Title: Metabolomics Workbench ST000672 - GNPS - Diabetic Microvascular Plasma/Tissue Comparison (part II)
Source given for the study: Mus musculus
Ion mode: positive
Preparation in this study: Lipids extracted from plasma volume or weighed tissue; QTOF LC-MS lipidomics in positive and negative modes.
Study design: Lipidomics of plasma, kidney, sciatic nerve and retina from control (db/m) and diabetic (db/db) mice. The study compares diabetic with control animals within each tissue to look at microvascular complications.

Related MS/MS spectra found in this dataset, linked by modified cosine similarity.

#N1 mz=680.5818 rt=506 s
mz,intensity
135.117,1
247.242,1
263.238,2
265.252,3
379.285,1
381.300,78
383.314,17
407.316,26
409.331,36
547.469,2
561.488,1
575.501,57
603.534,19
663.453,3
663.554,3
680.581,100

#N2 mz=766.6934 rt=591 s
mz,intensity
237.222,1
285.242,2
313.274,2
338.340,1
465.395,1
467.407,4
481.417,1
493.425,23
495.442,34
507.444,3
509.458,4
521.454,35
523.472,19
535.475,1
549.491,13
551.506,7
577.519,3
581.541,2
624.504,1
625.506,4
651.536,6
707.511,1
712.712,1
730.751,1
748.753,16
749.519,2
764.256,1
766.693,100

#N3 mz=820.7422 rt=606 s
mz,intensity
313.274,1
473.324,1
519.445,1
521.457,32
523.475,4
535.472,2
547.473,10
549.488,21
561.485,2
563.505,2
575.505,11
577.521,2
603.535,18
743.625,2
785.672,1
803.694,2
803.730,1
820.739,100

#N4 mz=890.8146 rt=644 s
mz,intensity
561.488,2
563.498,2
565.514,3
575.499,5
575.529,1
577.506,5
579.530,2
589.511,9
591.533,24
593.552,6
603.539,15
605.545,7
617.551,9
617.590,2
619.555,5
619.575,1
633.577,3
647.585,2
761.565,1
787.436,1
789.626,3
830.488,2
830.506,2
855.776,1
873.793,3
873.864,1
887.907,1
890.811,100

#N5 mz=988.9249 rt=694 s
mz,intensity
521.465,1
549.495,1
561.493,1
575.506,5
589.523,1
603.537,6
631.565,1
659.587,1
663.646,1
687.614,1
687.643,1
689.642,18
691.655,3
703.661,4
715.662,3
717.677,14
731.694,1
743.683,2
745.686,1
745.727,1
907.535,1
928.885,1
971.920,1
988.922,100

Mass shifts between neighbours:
N3 - N1: 140.160 (+C10H20)
N5 - N3: 168.183 (+C12H24)
N4 - N3: 70.072 (+C5H10)
N3 - N2: 54.049 (+C4H6)

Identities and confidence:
N3: Level 3: TG 48:2 | C51H94O6 | [M+NH4]+.
N1: triacylglycerol; TG 38:2; C41H74O6; [M+NH4]+.
N5: Level 3: TG 60:2 | C63H118O6 | [M+NH4]+. Sum composition; the individual chains are not resolved.
N4: The ion is C56H108NO6+. Class: Glycerolipids.
N2: Level 3: TG 44:1 | C47H88O6 | [M+NH4]+. Sum composition; the individual chains are not resolved.
